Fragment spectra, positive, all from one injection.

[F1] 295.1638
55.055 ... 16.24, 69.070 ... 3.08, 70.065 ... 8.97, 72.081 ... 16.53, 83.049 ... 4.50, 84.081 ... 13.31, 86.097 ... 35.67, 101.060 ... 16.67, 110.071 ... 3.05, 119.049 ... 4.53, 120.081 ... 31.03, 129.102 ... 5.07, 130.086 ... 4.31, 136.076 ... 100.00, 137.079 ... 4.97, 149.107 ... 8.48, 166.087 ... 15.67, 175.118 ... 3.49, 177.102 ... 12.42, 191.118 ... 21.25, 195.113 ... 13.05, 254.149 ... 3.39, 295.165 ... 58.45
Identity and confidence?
Characteristic ions: 136.076 tyrosine immonium, 120.081 phenylalanine immonium, 86.097 leucine/isoleucine immonium. Level 3: C15H22N2O4 | [M+H]+ | H-Tyr-Leu-OH or isomer | CC(C)CC(NC(=O)C(N)Cc1ccc(O)cc1)C(=O)O. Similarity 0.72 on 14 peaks. tR 89 s.

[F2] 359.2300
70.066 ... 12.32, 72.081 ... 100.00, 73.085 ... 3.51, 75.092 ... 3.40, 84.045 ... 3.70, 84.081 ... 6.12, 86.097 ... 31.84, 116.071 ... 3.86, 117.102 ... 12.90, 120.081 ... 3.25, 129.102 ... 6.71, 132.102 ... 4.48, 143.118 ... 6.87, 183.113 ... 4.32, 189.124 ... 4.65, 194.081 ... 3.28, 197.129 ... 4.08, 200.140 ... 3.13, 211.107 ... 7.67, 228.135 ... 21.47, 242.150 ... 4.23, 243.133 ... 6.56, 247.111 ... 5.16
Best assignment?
Fragment formulas: 228.135 C10H18N3O3+, 211.107 C10H15N2O3+, 117.102 C5H13N2O+, 86.097 C5H12N+, 72.081 C4H10N+, 70.066 C4H8N+. Ion C16H31N4O5+, likely [M+H]+ of C16H30N4O5; structure open. tR 116 s.

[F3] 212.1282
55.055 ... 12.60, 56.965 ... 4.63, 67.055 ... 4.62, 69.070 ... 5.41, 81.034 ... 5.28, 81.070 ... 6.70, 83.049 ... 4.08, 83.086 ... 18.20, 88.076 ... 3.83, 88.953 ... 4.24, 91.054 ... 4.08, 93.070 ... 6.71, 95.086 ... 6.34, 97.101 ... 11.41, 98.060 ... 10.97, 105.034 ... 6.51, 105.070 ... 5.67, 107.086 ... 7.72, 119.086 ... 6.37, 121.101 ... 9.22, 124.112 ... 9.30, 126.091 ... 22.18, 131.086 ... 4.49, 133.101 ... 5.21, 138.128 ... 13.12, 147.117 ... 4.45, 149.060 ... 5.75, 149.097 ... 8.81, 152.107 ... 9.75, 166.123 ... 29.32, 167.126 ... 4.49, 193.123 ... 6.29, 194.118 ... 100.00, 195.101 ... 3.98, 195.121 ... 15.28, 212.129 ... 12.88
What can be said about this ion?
Peaks explained: 194.118 C11H16NO2+, 166.123 C10H16NO+, 126.091 C7H12NO+. Ion C11H18NO3+, likely [M+H]+ of C11H17NO3; structure open. tR 144 s.

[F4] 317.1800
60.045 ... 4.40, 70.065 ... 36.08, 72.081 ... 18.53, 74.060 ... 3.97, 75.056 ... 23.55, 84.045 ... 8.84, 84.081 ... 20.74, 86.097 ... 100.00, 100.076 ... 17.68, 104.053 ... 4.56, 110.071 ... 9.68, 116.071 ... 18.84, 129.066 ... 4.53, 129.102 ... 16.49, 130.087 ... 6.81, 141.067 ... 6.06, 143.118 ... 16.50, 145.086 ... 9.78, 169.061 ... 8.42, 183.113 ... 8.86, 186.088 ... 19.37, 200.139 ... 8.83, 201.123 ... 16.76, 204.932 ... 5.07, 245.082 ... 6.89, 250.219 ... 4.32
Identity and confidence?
Assigned ions: 86.097 C5H12N+, 75.056 C2H7N2O+, 70.065 C4H8N+. Ion C13H25N4O5+, likely [M+H]+ of C13H24N4O5; structure open. tR 40 s.
Candidates for C13H24N4O5 [M+H]+, with the chance of each: Gln-Gly-Ile, CCC(C)C(NC(=O)CNC(=O)C(N)CCC(N)=O)C(=O)O: 9% | Gln-Gly-Leu, CC(C)CC(NC(=O)CNC(=O)C(N)CCC(N)=O)C(=O)O: 5% | other: 86%

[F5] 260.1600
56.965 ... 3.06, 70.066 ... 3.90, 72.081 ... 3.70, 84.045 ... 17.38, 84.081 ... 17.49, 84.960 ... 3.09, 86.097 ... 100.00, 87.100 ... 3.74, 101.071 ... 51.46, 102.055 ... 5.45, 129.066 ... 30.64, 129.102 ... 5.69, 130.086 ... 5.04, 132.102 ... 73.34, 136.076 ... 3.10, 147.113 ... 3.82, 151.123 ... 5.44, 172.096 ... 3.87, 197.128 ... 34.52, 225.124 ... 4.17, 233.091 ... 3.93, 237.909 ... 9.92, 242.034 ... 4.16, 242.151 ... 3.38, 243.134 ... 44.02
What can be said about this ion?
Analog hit: gamma-Glutamylleucine | CC(C)CC(NC(=O)CCC(N)C(=O)O)C(=O)O | [M+H]+ | delta -0.9840 | +HN -O. Ion C11H22N3O4+, neutral C11H21N3O4. The formula is firmer than the structure. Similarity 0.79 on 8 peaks. tR 47 s.

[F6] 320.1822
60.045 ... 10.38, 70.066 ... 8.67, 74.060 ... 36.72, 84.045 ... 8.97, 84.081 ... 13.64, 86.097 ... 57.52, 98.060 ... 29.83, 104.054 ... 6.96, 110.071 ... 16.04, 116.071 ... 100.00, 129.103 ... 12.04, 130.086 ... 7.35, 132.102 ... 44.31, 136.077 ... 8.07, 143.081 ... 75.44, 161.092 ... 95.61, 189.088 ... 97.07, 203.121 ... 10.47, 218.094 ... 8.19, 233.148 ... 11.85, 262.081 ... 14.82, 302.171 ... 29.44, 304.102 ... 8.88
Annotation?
Assigned ions: 189.088 C7H13N2O4+, 161.092 C6H13N2O3+, 116.071 C5H10NO2+. Ion C13H26N3O6+, likely [M+H]+ of C13H25N3O6; structure open. Likely class: Carboxylic acids and derivatives. tR 47 s.
Candidates for C13H25N3O6 [M+H]+, with the chance of each: Ser-Thr-Ile, CCC(C)C(NC(=O)C(NC(=O)C(N)CO)C(C)O)C(=O)O: 10% | Ser-Thr-Leu, CC(C)CC(NC(=O)C(NC(=O)C(N)CO)C(C)O)C(=O)O: 10% | other: 80%

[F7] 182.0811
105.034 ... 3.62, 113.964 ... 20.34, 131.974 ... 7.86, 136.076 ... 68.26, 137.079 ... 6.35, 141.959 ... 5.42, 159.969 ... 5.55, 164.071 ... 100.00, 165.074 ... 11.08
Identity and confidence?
Assigned ions: 164.071 C9H10NO2+, 136.076 C8H10NO+. Ion C9H12NO3+, likely [M+H]+ of C9H11NO3; structure open. tR 158 s.

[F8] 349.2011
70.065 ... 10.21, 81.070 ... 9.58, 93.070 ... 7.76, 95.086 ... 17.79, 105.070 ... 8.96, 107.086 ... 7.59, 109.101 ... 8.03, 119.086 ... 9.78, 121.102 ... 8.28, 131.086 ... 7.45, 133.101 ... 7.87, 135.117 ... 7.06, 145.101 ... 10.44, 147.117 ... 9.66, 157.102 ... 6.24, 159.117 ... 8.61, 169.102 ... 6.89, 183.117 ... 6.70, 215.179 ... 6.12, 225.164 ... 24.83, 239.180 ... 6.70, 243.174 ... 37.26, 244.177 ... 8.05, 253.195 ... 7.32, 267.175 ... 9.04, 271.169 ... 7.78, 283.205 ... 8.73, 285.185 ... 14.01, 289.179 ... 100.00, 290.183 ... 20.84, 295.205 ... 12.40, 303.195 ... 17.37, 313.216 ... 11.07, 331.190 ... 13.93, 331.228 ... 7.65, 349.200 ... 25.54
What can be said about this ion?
Assigned ions: 289.179 C18H25O3+, 243.174 C17H23O+, 225.164 C17H21+. Precursor ion composition C20H29O5+; no structure assigned. tR 163 s.

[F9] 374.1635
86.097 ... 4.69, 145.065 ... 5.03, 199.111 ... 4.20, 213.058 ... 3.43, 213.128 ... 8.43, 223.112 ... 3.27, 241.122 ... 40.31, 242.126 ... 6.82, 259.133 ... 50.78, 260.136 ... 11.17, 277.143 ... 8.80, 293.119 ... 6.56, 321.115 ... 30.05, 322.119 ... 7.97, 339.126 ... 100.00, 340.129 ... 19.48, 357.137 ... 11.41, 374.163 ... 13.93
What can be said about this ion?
Peaks explained: 339.126 C17H23O5S+, 321.115 C17H21O4S+, 259.133 C16H19O3+, 241.122 C16H17O2+. Ion C17H28NO6S+, likely [M+NH4]+ of C17H24O6S; structure open. tR 177 s.

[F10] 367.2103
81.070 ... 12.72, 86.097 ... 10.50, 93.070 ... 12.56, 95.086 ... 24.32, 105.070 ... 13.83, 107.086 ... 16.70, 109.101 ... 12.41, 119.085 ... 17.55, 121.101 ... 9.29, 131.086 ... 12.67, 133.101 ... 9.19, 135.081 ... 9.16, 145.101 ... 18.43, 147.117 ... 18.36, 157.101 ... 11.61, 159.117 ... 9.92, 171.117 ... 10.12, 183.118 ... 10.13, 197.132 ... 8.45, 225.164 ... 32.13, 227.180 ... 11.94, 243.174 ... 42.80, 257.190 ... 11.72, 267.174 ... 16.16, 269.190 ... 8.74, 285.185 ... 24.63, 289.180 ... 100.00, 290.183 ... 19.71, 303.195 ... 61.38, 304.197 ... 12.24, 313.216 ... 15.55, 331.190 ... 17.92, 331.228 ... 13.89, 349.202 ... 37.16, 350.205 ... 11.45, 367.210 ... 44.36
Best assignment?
Fragments: 303.195 C19H27O3+, 289.180 C18H25O3+, 243.174 C17H23O+. The ion is best explained as C20H31O6+. tR 161 s.

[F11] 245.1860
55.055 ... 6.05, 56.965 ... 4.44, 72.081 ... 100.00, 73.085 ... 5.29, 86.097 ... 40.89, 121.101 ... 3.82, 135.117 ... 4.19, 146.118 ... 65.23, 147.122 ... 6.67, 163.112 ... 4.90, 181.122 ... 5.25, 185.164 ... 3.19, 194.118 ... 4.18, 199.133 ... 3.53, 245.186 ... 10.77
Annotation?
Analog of ValylIsoleucine (CCC(C)C(NC(=O)C(N)C(C)C)C(=O)O); mass difference +14.0157, +CH2. So [M+H]+ of C12H24N2O3. Probably one more CH2 (methylated form or homolog); the site is not known. The scaffold is a hypothesis. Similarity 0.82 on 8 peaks. tR 136 s.

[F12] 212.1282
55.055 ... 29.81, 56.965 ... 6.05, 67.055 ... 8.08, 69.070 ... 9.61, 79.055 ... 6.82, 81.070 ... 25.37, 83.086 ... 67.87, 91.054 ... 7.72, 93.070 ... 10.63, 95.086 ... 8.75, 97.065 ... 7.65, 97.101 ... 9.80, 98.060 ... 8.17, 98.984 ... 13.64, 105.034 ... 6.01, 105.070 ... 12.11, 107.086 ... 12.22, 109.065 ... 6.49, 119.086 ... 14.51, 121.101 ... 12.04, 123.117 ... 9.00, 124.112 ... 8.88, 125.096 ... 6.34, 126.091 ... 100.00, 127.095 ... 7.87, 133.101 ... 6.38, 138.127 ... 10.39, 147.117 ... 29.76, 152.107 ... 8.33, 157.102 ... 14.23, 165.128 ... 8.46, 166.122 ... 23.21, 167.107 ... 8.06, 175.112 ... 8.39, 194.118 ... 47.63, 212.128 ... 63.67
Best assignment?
Assigned ions: 126.091 C7H12NO+, 83.086 C6H11+. The ion is C11H18NO3+. tR 169 s.

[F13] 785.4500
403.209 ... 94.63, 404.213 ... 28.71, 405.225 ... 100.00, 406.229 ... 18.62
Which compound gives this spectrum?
Unknown. tR 154 s.

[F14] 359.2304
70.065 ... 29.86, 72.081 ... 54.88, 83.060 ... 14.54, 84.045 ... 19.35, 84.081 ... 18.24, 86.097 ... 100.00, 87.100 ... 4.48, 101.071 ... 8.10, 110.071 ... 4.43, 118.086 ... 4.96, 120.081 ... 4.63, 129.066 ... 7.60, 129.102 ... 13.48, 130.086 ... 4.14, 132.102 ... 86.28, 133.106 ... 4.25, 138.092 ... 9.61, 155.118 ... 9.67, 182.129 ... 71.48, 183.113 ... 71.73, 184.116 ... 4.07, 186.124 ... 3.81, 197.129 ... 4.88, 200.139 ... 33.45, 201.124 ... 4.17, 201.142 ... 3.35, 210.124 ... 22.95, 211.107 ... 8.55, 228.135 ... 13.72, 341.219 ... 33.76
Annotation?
Assigned ions: 132.102 C6H14NO2+, 86.097 C5H12N+. Ion C16H31N4O5+, likely [M+H]+ of C16H30N4O5; structure open. tR 105 s.
Candidates for C16H30N4O5 [M+H]+, with the chance of each: Gln-Val-Leu, CC(C)CC(NC(=O)C(NC(=O)C(N)CCC(N)=O)C(C)C)C(=O)O: 16% | other: 84%

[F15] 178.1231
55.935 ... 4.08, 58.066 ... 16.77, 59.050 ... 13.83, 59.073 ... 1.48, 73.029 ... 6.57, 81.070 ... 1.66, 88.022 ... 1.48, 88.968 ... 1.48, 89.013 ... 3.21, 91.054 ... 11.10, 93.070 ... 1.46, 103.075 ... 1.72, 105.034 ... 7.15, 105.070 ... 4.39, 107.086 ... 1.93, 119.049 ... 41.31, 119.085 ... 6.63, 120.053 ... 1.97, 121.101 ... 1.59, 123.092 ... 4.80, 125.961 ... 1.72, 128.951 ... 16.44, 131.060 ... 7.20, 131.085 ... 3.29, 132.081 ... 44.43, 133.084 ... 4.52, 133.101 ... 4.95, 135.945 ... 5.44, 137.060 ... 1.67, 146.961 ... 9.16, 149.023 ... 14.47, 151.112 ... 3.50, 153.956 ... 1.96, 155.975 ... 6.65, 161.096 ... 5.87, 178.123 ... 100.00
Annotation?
Main product ions: 132.081 C9H10N+, 119.049 C8H7O+, 105.034 C7H5O+, 91.054 C7H7+, 59.050 C3H7O+, 58.066 C3H8N+. Ion C11H16NO+, likely [M+H]+ of C11H15NO; structure open. tR 138 s.

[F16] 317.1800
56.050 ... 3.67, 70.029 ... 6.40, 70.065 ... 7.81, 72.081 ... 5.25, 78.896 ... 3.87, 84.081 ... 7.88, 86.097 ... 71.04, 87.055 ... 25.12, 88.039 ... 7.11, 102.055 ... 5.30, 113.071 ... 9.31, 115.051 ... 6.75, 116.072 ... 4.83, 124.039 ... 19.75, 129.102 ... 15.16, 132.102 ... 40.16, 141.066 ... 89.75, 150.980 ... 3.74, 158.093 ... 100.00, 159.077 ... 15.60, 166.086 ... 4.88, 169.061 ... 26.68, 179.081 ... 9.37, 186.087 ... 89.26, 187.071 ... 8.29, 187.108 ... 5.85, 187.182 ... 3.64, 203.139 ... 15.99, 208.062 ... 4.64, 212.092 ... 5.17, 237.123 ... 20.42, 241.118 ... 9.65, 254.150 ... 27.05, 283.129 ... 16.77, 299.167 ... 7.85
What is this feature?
Fragments: 254.150 C12H20N3O3+, 186.087 C7H12N3O3+, 158.093 C6H12N3O2+, 141.066 C6H9N2O2+, 132.102 C6H14NO2+, 86.097 C5H12N+. Ion C13H25N4O5+, likely [M+H]+ of C13H24N4O5; structure open. tR 50 s.
Candidates for C13H24N4O5 [M+H]+, with the chance of each: Ala-Asn-Leu, CC(C)CC(NC(=O)C(CC(N)=O)NC(=O)C(C)N)C(=O)O: 14% | Ala-Asn-Ile, CCC(C)C(NC(=O)C(CC(N)=O)NC(=O)C(C)N)C(=O)O: 7% | other: 79%

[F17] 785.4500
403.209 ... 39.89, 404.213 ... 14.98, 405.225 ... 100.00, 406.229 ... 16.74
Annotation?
Unassigned. tR 134 s.

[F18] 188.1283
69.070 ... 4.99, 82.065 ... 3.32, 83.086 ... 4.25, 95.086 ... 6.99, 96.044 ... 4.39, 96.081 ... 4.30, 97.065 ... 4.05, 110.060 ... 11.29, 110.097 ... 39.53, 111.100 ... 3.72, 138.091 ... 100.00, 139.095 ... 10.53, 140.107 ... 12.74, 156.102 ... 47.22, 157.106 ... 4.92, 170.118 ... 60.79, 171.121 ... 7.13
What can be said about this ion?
Ion C9H18NO3+, likely [M+H]+ of C9H17NO3; structure open. tR 115 s.

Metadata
Organism: Rattus norvegicus
Acquired on: Q Exactive
Preparation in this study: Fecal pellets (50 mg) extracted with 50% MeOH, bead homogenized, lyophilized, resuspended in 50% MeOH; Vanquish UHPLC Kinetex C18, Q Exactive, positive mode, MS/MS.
Material: feces
Project: ONR RatStudy
MassIVE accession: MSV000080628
